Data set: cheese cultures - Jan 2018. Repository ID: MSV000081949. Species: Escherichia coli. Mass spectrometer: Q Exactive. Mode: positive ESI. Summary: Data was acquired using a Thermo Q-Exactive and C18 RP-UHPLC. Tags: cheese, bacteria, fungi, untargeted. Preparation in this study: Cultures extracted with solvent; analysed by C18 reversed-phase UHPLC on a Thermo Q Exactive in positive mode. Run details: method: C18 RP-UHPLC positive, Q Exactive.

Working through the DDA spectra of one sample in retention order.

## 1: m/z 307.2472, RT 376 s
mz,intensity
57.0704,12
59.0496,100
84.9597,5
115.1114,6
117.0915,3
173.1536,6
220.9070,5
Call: Ion C16H35O5+, likely [M+H]+ of C16H34O5; structure open.
Ranked candidates for C16H34O5 [M+H]+: CCCCOCC(C)OCC(C)OCC(C)OCC(C)O 0.30; 3-[3-[3-(3-butoxypropoxy)propoxy]propoxy]propan-1-ol, CCCCOCCCOCCCOCCCOCCCO 0.24; 2-[2-[2-(2-butoxypropoxy)propoxy]propoxy]propan-1-ol, CCCCOC(C)COC(C)COC(C)COC(C)CO 0.05; something else 0.41

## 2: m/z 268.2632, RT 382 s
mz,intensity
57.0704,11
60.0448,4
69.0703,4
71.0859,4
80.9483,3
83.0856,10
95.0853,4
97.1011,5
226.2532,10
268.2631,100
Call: Composition C17H34NO+; not identified further.

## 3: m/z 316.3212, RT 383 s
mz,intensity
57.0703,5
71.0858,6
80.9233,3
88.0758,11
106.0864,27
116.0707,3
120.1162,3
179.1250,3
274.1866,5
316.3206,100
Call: Composition C19H42NO2+; not identified further.

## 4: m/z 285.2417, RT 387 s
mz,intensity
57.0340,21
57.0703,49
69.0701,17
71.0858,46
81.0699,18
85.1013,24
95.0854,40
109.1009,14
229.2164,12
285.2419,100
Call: Ion formula probably C17H33O3+.

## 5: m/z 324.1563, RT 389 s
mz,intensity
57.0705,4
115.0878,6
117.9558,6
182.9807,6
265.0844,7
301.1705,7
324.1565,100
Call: No confident match or formula.

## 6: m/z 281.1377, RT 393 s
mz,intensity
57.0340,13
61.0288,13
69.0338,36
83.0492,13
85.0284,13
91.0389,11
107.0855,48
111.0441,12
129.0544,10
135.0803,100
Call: Peaks explained: 135.0803 C9H11O+, 107.0855 C8H11+, 69.0338 C4H5O+, 61.0288 C2H5O2+. Composition C15H21O5+; not identified further.
Ranked candidates for C15H22O6 [M+H-H2O]+: Cc1ccc(C2OC(CO)C(O)C(C(O)CO)O2)cc1C 0.27; Cc1ccc(C2OCC(O)C(C(O)C(O)CO)O2)cc1C 0.09; Cc1ccc(C2OCC(O)C(C(O)C(O)CO)O2)c(C)c1 0.07; something else 0.57

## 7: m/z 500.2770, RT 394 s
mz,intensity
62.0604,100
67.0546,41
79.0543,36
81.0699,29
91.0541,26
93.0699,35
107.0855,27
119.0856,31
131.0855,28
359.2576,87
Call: Level 3: LPE 20:5 | C25H42NO7P | [M+H]+.

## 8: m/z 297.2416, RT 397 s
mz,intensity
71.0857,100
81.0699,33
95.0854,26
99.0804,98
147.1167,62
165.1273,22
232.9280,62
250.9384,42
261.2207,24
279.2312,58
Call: Main product ions: 147.1167 C11H15+, 99.0804 C6H11O+, 71.0857 C5H11+. Composition C18H33O3+; not identified further.

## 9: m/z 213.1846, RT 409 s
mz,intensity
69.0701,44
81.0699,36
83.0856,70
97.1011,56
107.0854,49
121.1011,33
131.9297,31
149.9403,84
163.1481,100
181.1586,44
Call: Main product ions: 163.1481 C12H19+, 107.0854 C8H11+, 97.1011 C7H13+, 83.0856 C6H11+. Composition C13H25O2+; not identified further.
Ranked candidates for C13H26O3 [M+H-H2O]+: methyl 5-hydroxydodecanoate, CCCCCCCC(O)CCCC(=O)OC 0.07; methyl 10-hydroxydodecanoate, CCC(O)CCCCCCCCC(=O)OC 0.05; methyl 4-hydroxydodecanoate, CCCCCCCCC(O)CCC(=O)OC 0.03; something else 0.85

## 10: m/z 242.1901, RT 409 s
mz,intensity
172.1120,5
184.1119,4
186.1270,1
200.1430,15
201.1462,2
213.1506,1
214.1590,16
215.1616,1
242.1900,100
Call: Composition C17H24N+; not identified further.

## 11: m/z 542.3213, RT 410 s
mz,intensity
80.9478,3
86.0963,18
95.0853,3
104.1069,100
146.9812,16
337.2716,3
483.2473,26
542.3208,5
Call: Ion C26H50NNaO7P+, likely [M+Na]+ of C26H50NO7P; structure open.

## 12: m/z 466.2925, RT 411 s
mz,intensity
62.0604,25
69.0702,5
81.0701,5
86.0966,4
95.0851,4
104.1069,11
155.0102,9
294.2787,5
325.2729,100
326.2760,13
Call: Main product ions: 325.2729 C20H37O3+, 155.0102 C3H8O5P+, 62.0604 C2H8NO+. Lipid: LPE 17:1 (C22H44NO7P, [M+H]+).

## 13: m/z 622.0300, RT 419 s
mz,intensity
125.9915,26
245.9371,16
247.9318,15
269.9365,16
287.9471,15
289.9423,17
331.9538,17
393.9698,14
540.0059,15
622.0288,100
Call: Not annotated.

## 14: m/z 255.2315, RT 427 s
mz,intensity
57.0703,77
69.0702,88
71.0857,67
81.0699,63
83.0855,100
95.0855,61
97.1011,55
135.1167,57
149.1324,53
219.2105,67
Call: Composition C16H31O2+; not identified further. Class: Fatty Acyls.

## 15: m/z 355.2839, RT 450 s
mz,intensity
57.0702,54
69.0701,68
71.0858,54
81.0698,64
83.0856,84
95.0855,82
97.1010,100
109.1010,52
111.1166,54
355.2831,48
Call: Fragments: 97.1010 C7H13+, 95.0855 C7H11+, 83.0856 C6H11+, 69.0701 C5H9+. Composition C21H39O4+; not identified further.

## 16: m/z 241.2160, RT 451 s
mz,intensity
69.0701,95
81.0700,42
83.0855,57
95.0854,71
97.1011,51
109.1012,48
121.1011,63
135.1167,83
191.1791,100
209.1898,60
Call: Ion C15H29O2+, likely [M+H]+ of C15H28O2; structure open.

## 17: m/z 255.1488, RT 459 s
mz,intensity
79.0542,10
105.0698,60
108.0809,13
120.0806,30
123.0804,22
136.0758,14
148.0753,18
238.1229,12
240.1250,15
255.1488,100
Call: Ion C16H19N2O+, likely [M+H]+ of C16H18N2O; structure open.

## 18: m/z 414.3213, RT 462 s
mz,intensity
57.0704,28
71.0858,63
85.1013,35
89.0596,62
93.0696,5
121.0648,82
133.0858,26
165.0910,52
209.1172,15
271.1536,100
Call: Composition C23H44NO5+; not identified further.

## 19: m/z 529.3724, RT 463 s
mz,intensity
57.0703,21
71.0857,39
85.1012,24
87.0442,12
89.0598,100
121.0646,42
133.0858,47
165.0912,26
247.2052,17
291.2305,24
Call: Ion C29H53O8+, likely [M+H]+ of C29H52O8; structure open.
Ranked candidates for C29H52O8 [M+H]+: CCCCCCCCCc1ccc(OCCOCCOCCOCCOCCOCCOCCO)cc1 0.43; CCCCCCC(C)(C)c1ccc(OCCOCCOCCOCCOCCOCCOCCO)cc1 0.05; CCCCCCCCCc1ccccc1OCCOCCOCCOCCOCCOCCOCCO 0.03; something else 0.49

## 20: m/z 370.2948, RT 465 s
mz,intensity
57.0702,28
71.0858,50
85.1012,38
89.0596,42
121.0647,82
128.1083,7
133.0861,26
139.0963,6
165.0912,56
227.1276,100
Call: Peaks explained: 227.1276 C12H19O4+, 121.0647 C8H9O+. Composition C21H40NO4+; not identified further.

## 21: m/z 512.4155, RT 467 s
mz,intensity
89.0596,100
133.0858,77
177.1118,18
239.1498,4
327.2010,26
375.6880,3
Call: Ion C26H58NO8+, likely [M+NH4]+ of C26H54O8; structure open.
Ranked candidates for C26H54O8 [M+NH4]+: Dodecylheptaglycol, CCCCCCCCCCCCOCCOCCOCCOCCOCCOCCOCCO 0.30; CCCCCCCCCCC(C)OCCOCCOCCOCCOCCOCCOCCO (in silico) 0.05; something else 0.65

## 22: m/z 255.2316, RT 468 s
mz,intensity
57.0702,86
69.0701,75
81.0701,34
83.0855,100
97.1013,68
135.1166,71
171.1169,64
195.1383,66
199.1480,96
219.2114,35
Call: Composition C16H31O2+; not identified further.

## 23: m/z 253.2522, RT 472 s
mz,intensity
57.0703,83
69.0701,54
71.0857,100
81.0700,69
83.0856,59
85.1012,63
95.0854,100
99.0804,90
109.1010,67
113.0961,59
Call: Assigned ions: 109.1010 C8H13+, 99.0804 C6H11O+, 95.0854 C7H11+, 81.0700 C6H9+, 71.0857 C5H11+, 57.0703 C4H9+. Composition C17H33O+; not identified further.

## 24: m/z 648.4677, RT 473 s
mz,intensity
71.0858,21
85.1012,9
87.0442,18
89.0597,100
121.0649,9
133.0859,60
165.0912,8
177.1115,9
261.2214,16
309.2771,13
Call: Main product ions: 261.2214 C18H29O+, 87.0442 C4H7O2+, 71.0858 C5H11+. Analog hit: Nonoxynol-9 | CCCCCCCCCc1ccc(OCCOCCOCCOCCOCCOCCOCCOCCOCCO)cc1 | [M+NH4]+ | delta +14.0157 | +CH2. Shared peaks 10, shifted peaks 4. That gives C34H62O10 ([M+NH4]+). Probably one more CH2 (methylated form or homolog); the site is not known. Treat the relationship as a lead only.

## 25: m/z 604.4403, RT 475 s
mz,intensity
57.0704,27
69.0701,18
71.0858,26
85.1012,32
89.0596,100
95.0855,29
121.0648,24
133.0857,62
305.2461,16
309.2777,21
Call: Ion C32H62NO9+, likely [M+NH4]+ of C32H58O9; structure open.
Ranked candidates for C32H58O9 [M+NH4]+: CCCCCCCCCCc1ccc(OCCOCCOCCOCCOCCOCCOCCOCCO)cc1 (in silico) 0.14; something else 0.86

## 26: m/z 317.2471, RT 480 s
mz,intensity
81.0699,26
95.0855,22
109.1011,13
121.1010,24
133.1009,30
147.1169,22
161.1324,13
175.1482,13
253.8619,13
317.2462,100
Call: Composition C21H33O2+; not identified further.

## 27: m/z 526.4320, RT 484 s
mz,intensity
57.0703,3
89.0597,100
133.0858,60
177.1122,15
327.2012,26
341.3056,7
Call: Ion C27H60NO8+, likely [M+NH4]+ of C27H56O8; structure open.
Ranked candidates for C27H56O8 [M+NH4]+: CCCCCCCCCCCCCOCCOCCOCCOCCOCCOCCOCCO 0.19; CCCCCCCCCCCC(C)OCCOCCOCCOCCOCCOCCOCCO (in silico) 0.10; something else 0.71

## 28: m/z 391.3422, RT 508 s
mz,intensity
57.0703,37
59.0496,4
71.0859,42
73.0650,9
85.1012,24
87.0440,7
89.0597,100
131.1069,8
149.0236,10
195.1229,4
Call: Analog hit: 3,6,9,12-Tetraoxatetracosan-1-ol | CCCCCCCCCCCCOCCOCCOCCOCCO | [M+H]+ | delta +28.0313 | +C2H4. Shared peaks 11, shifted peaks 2. Ion C22H47O5+, neutral C22H46O5. The scaffold is a hypothesis.

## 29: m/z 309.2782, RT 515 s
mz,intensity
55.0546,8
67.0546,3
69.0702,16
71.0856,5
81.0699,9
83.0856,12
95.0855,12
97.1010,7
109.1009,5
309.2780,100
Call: Composition C20H37O2+; not identified further.

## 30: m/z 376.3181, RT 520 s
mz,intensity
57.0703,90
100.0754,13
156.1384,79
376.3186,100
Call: Composition C22H43NNaO2+; not identified further. This ion alone may not settle the call.

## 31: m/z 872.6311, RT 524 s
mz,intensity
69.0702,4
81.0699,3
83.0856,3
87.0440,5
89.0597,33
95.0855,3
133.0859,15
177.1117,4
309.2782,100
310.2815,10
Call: Fragments: 309.2782 C20H37O2+, 133.0859 C6H13O3+, 89.0597 C4H9O2+. Ion C44H90NO15+, likely [M+NH4]+ of C44H86O15; structure open.
Ranked candidates for C44H86O15 [M+NH4]+: CCCCCCCCC=CCCCCCCCC(=O)OCCOCCOCCOCCOCCOCCOCCOCCOCCOCCOCCOCCOCCO (in silico) 0.20; something else 0.80

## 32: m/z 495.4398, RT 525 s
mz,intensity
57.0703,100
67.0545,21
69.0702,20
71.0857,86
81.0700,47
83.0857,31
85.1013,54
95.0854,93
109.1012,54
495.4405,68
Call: Composition C31H59O4+; not identified further. Class: Glycerolipids. May be an in-source fragment.

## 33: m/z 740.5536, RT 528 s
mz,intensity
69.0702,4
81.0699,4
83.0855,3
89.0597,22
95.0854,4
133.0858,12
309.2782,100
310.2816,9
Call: Ion C38H78NO12+, likely [M+NH4]+ of C38H74O12; structure open.
Ranked candidates for C38H74O12 [M+NH4]+: CCCCCCCCC=CCCCCCCCC(=O)OCCOCCOCCOCCOCCOCCOCCOCCOCCOCCO (in silico) 0.22; something else 0.78

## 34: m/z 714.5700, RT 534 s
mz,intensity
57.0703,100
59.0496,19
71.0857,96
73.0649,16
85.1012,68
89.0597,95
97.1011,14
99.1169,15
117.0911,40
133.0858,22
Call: Fragment formulas: 117.0911 C6H13O2+, 85.1012 C6H13+, 71.0857 C5H11+, 57.0703 C4H9+. Ion C37H80NO11+, likely [M+NH4]+ of C37H76O11; structure open.

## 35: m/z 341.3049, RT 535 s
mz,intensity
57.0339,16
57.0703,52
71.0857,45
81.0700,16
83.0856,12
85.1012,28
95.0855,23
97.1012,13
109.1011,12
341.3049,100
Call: Composition C21H41O3+; not identified further.

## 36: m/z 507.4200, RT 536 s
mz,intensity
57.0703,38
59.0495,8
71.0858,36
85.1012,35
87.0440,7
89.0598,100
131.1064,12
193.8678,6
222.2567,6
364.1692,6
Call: Assigned ions: 85.1012 C6H13+, 71.0858 C5H11+, 57.0703 C4H9+. Precursor ion composition C35H55O2+; no structure assigned.

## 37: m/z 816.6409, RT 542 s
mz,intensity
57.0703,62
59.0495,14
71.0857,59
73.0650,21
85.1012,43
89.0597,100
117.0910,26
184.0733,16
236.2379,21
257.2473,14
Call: Composition C42H90NO13+; not identified further.

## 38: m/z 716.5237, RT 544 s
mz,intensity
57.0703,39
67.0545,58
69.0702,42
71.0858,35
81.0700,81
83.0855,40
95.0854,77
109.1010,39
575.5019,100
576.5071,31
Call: Fragment formulas: 575.5019 C37H67O4+, 95.0854 C7H11+, 81.0700 C6H9+, 67.0545 C5H7+. Composition C39H75NO8P+; not identified further.
